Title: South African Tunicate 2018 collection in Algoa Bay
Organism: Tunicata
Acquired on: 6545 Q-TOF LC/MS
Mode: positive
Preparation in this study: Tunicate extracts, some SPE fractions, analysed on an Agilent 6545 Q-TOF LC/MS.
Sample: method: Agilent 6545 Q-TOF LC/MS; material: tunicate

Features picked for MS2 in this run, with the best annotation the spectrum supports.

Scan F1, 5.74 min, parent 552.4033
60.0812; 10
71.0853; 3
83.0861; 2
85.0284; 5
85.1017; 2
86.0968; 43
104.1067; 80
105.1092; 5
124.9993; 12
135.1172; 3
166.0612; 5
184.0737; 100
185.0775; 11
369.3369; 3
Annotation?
Fragments: 124.9993 C2H6O4P+, 104.1067 C5H14NO+, 86.0968 C5H12N+. LPC 20:0, C28H58NO7P, [M+H]+; lysophosphatidylcholine by its class-specific fragments.

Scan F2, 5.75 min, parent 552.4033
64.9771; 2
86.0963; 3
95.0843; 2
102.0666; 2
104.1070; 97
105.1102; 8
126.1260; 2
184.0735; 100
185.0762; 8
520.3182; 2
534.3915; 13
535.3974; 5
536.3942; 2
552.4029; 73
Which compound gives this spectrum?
Fragments are those of a lysophosphatidylcholine. Mass fits LPC 20:0, C28H58NO7P, as [M+H]+. Branching and the place of the chain on the backbone are not determined.

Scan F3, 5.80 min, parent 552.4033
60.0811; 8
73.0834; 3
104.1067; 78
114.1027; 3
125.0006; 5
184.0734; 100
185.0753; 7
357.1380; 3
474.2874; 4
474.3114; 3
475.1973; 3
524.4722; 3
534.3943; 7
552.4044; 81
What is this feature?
Fragments: 125.0006 C2H6O4P+, 104.1067 C5H14NO+, 60.0811 C3H10N+. [M+H]+ of LPC 20:0, C28H58NO7P (rule-based lipid annotation). Branching and the place of the chain on the backbone are not determined.

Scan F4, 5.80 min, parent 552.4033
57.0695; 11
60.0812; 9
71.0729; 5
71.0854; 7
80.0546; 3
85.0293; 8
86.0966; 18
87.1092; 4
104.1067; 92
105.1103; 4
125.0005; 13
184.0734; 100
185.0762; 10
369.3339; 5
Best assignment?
Fragments: 125.0005 C2H6O4P+, 104.1067 C5H14NO+, 86.0966 C5H12N+, 85.0293 C4H5O2+, 60.0812 C3H10N+, 57.0695 C4H9+. [M+H]+ of LPC 20:0, C28H58NO7P (rule-based lipid annotation).

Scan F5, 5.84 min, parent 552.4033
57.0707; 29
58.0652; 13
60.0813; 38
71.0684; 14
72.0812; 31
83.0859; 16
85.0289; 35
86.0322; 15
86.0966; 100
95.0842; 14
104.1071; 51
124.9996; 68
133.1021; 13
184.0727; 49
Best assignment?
[M+H]+ of LPC 20:0, C28H58NO7P (rule-based lipid annotation).

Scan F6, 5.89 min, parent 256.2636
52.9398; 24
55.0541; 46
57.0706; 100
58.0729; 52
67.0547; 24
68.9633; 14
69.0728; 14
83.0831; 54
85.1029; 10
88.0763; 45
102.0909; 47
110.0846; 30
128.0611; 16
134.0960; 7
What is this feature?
Peaks explained: 102.0909 C5H12NO+, 88.0763 C4H10NO+, 57.0706 C4H9+, 55.0541 C4H7+. Ion C16H34NO+, likely [M+H]+ of C16H33NO; structure open.

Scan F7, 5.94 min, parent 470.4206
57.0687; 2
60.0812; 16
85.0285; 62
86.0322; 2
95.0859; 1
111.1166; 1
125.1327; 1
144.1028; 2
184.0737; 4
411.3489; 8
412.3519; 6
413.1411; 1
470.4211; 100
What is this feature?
Lipid: CAR 21:0 (C28H55NO4, [M+H]+).

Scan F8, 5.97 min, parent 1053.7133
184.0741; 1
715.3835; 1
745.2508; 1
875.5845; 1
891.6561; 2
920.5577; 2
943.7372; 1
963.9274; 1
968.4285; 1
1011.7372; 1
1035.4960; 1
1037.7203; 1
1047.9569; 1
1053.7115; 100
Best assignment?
No annotation.

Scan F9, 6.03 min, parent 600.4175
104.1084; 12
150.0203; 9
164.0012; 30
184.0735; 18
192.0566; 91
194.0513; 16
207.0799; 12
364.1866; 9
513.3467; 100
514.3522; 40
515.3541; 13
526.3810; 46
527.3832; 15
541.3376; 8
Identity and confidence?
Unknown.

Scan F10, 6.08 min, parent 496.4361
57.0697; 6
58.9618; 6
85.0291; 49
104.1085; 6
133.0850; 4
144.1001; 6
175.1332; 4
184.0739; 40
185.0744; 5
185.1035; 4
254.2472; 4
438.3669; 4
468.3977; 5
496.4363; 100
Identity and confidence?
Unassigned.

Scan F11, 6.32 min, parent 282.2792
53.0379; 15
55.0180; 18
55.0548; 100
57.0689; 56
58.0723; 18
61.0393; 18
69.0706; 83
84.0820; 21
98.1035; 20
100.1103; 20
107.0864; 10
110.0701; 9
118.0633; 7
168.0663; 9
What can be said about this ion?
Peaks explained: 69.0706 C5H9+, 55.0548 C4H7+. The ion is C18H36NO+.

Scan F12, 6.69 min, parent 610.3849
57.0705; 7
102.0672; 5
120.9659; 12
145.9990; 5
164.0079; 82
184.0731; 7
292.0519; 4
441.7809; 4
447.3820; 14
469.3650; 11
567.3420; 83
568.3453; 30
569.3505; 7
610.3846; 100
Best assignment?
Peaks explained: 567.3420 C29H53NaO7P+, 164.0079 C2H8NNaO4P+, 57.0705 C4H9+. The ion is C31H58NNaO7P+. Class: Glycerophospholipids.

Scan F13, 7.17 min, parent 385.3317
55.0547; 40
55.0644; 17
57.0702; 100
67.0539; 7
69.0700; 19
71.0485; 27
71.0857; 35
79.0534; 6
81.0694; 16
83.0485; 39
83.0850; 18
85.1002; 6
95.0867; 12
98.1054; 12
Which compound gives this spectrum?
Main product ions: 83.0485 C5H7O+, 71.0857 C5H11+, 71.0485 C4H7O+, 69.0700 C5H9+, 57.0702 C4H9+, 55.0547 C4H7+. The ion is C23H45O4+. Class: Fatty Acyls.

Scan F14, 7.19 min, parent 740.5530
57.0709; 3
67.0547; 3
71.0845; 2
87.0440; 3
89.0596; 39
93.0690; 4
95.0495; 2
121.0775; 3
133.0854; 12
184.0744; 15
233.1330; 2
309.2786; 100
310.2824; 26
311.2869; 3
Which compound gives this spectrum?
Assigned ions: 309.2786 C20H37O2+, 133.0854 C6H13O3+, 89.0596 C4H9O2+. Ion C38H78NO12+, likely [M+NH4]+ of C38H74O12; structure open. Class: Fatty Acyls.
Chance of each structure for C38H74O12 [M+NH4]+: CCCCCCCCC=CCCCCCCCC(=O)OCCOCCOCCOCCOCCOCCOCCOCCOCCOCCO (in silico) (0.22); not listed (0.78)

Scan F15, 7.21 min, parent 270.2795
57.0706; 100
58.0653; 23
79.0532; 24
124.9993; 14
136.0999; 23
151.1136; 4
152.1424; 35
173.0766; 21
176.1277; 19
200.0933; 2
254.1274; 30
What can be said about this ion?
Assigned ions: 79.0532 C6H7+, 58.0653 C3H8N+, 57.0706 C4H9+. The ion is C17H36NO+.
Chance of each structure for C17H35NO [M+H]+: Capsi-amide, CC(=O)NCCCCCCCCCCCCC(C)C (0.20); not listed (0.80)

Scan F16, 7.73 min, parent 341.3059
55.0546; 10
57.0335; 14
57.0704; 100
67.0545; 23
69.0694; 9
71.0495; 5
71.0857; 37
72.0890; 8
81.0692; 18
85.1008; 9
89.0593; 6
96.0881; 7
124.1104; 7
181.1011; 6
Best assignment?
Fragment formulas: 81.0692 C6H9+, 71.0857 C5H11+, 67.0545 C5H7+, 57.0704 C4H9+, 57.0335 C3H5O+, 55.0546 C4H7+. The ion is C21H41O3+.

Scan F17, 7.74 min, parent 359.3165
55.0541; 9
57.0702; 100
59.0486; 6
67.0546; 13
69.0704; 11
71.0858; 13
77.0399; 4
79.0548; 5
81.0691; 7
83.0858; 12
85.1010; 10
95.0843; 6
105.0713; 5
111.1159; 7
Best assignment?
Assigned ions: 71.0858 C5H11+, 67.0546 C5H7+, 57.0702 C4H9+. Tentative: MG 18:0 (C21H42O4, [M+H]+). Belongs to monoacylglycerol.

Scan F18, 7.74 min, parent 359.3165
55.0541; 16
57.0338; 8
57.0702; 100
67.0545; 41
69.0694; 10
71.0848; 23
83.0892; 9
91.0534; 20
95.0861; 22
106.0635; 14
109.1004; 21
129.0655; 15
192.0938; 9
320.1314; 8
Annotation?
Assigned ions: 67.0545 C5H7+, 57.0702 C4H9+. [M+H]+ of C21H42O4. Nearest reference: MG 18:0; the fit is partial. Class: monoacylglycerol.

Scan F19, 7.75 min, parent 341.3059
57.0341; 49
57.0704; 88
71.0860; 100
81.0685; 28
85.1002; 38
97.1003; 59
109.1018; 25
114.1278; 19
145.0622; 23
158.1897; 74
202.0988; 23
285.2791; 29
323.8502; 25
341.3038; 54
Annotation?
Assigned ions: 285.2791 C18H37O2+, 97.1003 C7H13+, 85.1002 C6H13+, 71.0860 C5H11+, 57.0704 C4H9+, 57.0341 C3H5O+. The ion is C21H41O3+.

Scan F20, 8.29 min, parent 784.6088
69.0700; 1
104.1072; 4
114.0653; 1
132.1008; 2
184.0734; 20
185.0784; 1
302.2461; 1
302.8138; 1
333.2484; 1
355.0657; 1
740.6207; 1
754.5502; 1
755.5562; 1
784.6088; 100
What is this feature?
Unassigned.

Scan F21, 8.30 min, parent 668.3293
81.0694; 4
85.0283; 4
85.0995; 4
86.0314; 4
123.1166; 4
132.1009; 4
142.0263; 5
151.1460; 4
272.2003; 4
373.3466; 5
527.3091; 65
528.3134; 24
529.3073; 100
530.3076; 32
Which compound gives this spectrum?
No confident match or formula.

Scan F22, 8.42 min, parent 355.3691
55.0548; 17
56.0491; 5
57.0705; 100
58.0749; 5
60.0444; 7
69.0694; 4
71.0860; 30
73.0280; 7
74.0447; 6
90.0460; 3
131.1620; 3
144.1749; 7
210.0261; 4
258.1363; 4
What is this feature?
Main product ions: 71.0860 C5H11+, 57.0705 C4H9+, 55.0548 C4H7+. Ion C22H47N2O+, likely [M+H]+ of C22H46N2O; structure open.

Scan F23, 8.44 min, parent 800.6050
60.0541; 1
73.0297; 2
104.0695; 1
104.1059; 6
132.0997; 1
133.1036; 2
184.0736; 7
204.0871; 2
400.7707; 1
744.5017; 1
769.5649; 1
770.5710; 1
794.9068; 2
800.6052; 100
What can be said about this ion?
Not annotated.

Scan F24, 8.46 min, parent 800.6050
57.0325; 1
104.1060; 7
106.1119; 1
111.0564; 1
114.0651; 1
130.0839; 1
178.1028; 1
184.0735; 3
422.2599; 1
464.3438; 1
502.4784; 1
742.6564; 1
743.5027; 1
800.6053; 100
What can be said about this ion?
Not annotated.

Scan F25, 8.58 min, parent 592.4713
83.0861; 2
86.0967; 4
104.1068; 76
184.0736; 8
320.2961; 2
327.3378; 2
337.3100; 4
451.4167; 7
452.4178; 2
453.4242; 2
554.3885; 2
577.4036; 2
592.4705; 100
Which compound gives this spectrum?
Peaks explained: 337.3100 C22H41O2+, 104.1068 C5H14NO+, 86.0967 C5H12N+. [M+H]+ of LPC O-24:1, C32H66NO6P.

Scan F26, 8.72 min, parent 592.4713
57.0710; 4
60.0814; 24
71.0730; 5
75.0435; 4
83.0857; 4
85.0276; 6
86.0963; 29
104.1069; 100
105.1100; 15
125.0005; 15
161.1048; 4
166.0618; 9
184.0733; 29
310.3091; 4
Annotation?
Assigned ions: 166.0618 C5H13NO3P+, 125.0005 C2H6O4P+, 104.1069 C5H14NO+, 86.0963 C5H12N+, 85.0276 C4H5O2+, 60.0814 C3H10N+. [M+H]+ of LPC O-24:1, C32H66NO6P.

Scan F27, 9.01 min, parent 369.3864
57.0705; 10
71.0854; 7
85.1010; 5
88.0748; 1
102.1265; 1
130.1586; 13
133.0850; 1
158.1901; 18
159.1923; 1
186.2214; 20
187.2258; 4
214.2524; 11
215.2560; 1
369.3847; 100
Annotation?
Peaks explained: 214.2524 C14H32N+, 186.2214 C12H28N+, 158.1901 C10H24N+, 130.1586 C8H20N+. Ion C23H49N2O+, likely [M+H]+ of C23H48N2O; structure open. Class: Organic carbonic acids and derivatives.
Chance of each structure for C23H48N2O [M+H]+: 1-decyl-3-dodecylurea, CCCCCCCCCCCCNC(=O)NCCCCCCCCCC (0.26); 1-octyl-3-tetradecylurea, CCCCCCCCCCCCCCNC(=O)NCCCCCCCC (0.09); not listed (0.65)

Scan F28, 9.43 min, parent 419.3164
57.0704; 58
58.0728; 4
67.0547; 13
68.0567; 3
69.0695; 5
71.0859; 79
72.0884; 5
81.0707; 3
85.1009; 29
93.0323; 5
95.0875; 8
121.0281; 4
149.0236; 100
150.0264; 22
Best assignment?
Main product ions: 149.0236 C8H5O3+, 71.0859 C5H11+, 57.0704 C4H9+. Level 2: Diisononyl phthalate | C26H42O4 | [M+H]+ | C(C)(C)CCCCCCOC(=O)c1ccccc1C(=O)OCCCCCCC(C)C Regioisomers cannot be ruled out by MS2. Belongs to Benzenoids > Benzene and substituted derivatives.

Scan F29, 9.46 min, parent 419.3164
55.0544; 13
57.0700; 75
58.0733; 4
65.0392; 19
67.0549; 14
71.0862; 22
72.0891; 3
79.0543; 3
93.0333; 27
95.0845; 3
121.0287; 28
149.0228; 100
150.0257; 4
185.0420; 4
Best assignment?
Fragments: 149.0228 C8H5O3+, 121.0287 C7H5O2+, 93.0333 C6H5O+, 57.0700 C4H9+. C26H42O4, seen as [M+H]+. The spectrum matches Diisononyl phthalate, CC(C)CCCCCCOC(=O)c1ccccc1C(=O)OCCCCCCC(C)C (MSI level 2). Regioisomers cannot be ruled out by MS2.

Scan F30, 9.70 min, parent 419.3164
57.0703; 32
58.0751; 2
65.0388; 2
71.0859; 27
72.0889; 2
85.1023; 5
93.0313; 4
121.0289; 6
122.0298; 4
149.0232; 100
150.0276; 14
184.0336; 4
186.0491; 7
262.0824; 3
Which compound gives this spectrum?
Main product ions: 149.0232 C8H5O3+, 57.0703 C4H9+. Neutral formula C26H42O4 ([M+H]+); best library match Diisononyl phthalate, SMILES C(CCCC(C)C)CCOC(=O)c1ccccc1C(=O)OCCCCCCC(C)C. Regioisomers cannot be ruled out by MS2. Compound class: Benzene and substituted derivatives.

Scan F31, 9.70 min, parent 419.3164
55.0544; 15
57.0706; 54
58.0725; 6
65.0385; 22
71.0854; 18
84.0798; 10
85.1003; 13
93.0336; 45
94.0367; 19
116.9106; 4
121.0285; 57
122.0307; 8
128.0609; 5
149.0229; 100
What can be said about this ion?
Fragments: 149.0229 C8H5O3+, 121.0285 C7H5O2+, 57.0706 C4H9+. Neutral formula C26H42O4 ([M+H]+); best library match Diisononyl phthalate, SMILES CC(C)CCCCCCOC(=O)c1ccccc1C(=O)OCCCCCCC(C)C. Regioisomers cannot be ruled out by MS2. Class: Benzene and substituted derivatives.

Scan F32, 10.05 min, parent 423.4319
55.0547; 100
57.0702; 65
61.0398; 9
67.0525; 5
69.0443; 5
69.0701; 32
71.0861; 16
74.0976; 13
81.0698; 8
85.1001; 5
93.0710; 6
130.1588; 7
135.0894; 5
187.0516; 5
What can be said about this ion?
Ion C27H55N2O+, likely [M+H]+ of C27H54N2O; structure open.

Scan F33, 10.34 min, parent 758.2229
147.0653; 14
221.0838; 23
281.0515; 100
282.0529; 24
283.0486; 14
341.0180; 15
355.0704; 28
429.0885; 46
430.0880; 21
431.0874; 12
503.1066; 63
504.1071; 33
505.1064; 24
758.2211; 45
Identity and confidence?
No confident match or formula.
